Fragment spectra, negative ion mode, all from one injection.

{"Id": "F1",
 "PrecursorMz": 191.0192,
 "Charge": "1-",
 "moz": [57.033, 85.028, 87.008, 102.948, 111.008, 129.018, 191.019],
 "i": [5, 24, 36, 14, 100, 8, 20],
 "assignment": ["C3H5O-", "C4H5O2-", "C3H3O3-", "", "C5H3O3-", "C5H5O4-", "C6H7O7- (precursor)"]}
Assignment: Citric acid, C6H8O7, [M-H]-, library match (level 2). SMILES O=C(O)CC(O)(CC(=O)O)C(=O)O. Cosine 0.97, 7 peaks. RT = 834 s Energy setting: 30.

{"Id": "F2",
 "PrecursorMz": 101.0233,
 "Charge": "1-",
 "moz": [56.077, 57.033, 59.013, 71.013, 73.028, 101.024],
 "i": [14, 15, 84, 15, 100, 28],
 "assignment": ["", "C3H5O-", "C2H3O2-", "C3H3O2-", "C3H5O2-", "C4H5O3- (precursor)"]}
Assignment: Composition C4H5O3-; not identified further. Estimated probability 0.91. RT = 834 s Energy setting: 30.

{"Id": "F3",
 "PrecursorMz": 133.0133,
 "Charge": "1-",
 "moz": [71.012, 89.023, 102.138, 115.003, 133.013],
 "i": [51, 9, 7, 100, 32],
 "assignment": ["C3H3O2-", "C3H5O3-", "", "C4H3O4-", "C4H5O5- (precursor)"]}
Assignment: Composition C4H5O5-; not identified further. Estimated probability 0.92. RT = 835 s Energy setting: 30.

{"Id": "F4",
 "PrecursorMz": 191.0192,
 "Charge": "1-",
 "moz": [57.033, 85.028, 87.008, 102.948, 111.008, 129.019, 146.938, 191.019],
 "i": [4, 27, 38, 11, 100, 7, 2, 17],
 "assignment": ["C3H5O-", "C4H5O2-", "C3H3O3-", "", "C5H3O3-", "C5H5O4-", "", "C6H7O7- (precursor)"]}
Assignment: Citric acid, C6H8O7, [M-H]-, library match (level 2). SMILES O=C(O)CC(O)(CC(=O)O)C(=O)O Regioisomers cannot be ruled out by MS2. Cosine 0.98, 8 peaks. RT = 837 s Energy setting: 30.

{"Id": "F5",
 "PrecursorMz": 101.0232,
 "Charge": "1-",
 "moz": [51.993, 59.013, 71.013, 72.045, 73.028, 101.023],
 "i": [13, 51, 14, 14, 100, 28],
 "assignment": ["", "C2H3O2-", "C3H3O2-", "", "C3H5O2-", "C4H5O3- (precursor)"]}
Assignment: Composition C4H5O3-; not identified further. Estimated probability 0.91. RT = 838 s Energy setting: 30.

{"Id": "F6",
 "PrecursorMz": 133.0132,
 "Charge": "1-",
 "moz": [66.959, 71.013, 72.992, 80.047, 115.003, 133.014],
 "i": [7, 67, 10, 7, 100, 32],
 "assignment": ["", "C3H3O2-", "C2HO3-", "", "C4H3O4-", "C4H5O5- (precursor)"]}
Assignment: Composition C4H5O5-; not identified further. Estimated probability 0.92. RT = 838 s Energy setting: 30.

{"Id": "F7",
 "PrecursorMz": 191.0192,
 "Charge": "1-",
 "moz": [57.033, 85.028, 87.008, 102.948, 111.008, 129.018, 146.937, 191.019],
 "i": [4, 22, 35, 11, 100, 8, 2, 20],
 "assignment": ["C3H5O-", "C4H5O2-", "C3H3O3-", "", "C5H3O3-", "C5H5O4-", "", "C6H7O7- (precursor)"]}
Assignment: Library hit: Citric acid; C6H8O7; [M-H]-; C(=O)(O)C(O)(CC(=O)O)CC(=O)O. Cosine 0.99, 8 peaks. RT = 841 s Energy setting: 30.

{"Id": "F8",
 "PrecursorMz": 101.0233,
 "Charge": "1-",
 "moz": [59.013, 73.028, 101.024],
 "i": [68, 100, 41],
 "assignment": ["C2H3O2-", "C3H5O2-", "C4H5O3- (precursor)"]}
Assignment: Composition C4H5O3-; not identified further. Estimated probability 0.91. RT = 841 s Energy setting: 30.

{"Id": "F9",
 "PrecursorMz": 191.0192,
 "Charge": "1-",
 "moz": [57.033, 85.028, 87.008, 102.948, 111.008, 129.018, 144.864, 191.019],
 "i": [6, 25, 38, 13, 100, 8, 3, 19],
 "assignment": ["C3H5O-", "C4H5O2-", "C3H3O3-", "", "C5H3O3-", "C5H5O4-", "", "C6H7O7- (precursor)"]}
Assignment: Putatively Citric acid (C6H8O7, [M-H]-): C(O)(CC(=O)O)(CC(=O)O)C(=O)O. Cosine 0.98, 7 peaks. RT = 844 s Energy setting: 30.

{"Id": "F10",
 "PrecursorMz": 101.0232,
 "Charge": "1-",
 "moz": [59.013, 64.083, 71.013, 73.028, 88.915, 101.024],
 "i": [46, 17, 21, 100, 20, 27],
 "assignment": ["C2H3O2-", "", "C3H3O2-", "C3H5O2-", "", "C4H5O3- (precursor)"]}
Assignment: Composition C4H5O3-; not identified further. Estimated probability 0.91. RT = 844 s Energy setting: 30.

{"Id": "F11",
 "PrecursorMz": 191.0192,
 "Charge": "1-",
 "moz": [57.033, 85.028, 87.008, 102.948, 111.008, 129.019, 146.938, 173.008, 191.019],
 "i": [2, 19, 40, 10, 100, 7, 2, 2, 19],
 "assignment": ["C3H5O-", "C4H5O2-", "C3H3O3-", "", "C5H3O3-", "C5H5O4-", "", "C6H5O6-", "C6H7O7- (precursor)"]}
Assignment: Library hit: Citric acid; C6H8O7; [M-H]-; OC(=O)C(O)(CC(=O)O)CC(=O)O. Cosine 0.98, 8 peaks. RT = 848 s Energy setting: 30.

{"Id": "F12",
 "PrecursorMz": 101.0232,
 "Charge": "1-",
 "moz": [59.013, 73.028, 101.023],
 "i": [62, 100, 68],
 "assignment": ["C2H3O2-", "C3H5O2-", "C4H5O3- (precursor)"]}
Assignment: Composition C4H5O3-; not identified further. Estimated probability 0.91. RT = 848 s Energy setting: 30.

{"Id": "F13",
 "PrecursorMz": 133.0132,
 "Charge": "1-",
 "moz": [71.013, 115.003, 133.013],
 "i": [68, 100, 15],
 "assignment": ["C3H3O2-", "C4H3O4-", "C4H5O5- (precursor)"]}
Assignment: Composition C4H5O5-; not identified further. Estimated probability 0.92. RT = 849 s Energy setting: 30.

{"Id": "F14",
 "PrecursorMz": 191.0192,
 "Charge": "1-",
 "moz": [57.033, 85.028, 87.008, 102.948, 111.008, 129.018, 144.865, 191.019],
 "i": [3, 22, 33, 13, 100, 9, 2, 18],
 "assignment": ["C3H5O-", "C4H5O2-", "C3H3O3-", "", "C5H3O3-", "C5H5O4-", "", "C6H7O7- (precursor)"]}
Assignment: C6H8O7, seen as [M-H]-. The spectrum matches Citric acid, O=C(O)CC(O)(CC(=O)O)C(=O)O (MSI level 2). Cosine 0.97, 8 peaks. RT = 851 s Energy setting: 30.

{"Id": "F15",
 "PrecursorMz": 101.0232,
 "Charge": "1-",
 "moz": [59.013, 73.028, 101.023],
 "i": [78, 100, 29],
 "assignment": ["C2H3O2-", "C3H5O2-", "C4H5O3- (precursor)"]}
Assignment: Composition C4H5O3-; not identified further. Estimated probability 0.91. RT = 851 s Energy setting: 30.

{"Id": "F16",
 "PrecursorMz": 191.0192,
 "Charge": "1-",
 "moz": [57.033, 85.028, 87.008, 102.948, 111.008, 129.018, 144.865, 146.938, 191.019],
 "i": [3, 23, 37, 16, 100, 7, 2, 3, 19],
 "assignment": ["C3H5O-", "C4H5O2-", "C3H3O3-", "", "C5H3O3-", "C5H5O4-", "", "", "C6H7O7- (precursor)"]}
Assignment: [M-H]-, C6H8O7, O=C(O)CC(O)(CC(=O)O)C(=O)O, Citric acid [level 2]. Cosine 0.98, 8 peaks. RT = 854 s Energy setting: 30.

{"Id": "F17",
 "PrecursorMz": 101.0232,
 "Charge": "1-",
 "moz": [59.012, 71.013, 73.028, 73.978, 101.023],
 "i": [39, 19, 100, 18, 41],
 "assignment": ["C2H3O2-", "C3H3O2-", "C3H5O2-", "", "C4H5O3- (precursor)"]}
Assignment: Composition C4H5O3-; not identified further. Estimated probability 0.91. RT = 855 s Energy setting: 30.

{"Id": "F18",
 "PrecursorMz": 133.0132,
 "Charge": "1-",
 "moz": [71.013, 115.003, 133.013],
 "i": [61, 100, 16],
 "assignment": ["C3H3O2-", "C4H3O4-", "C4H5O5- (precursor)"]}
Assignment: Composition C4H5O5-; not identified further. Estimated probability 0.92. RT = 856 s Energy setting: 30.

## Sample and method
Species: Arabidopsis thaliana
Instrument: Thermo Q Exactive HF hybrid Orbitrap
Preparation in this study: Lyophilized tissue extracted with methanol/MTBE/water; lipids on CSH C18 positive mode, polar metabolites on BEH amide HILIC in positive and negative mode, Thermo Q Exactive HF.
Method: HILIC amide, negative mode
Material: plant tissue
Data set: Arabidopsis Nit1 knockout metabolomics
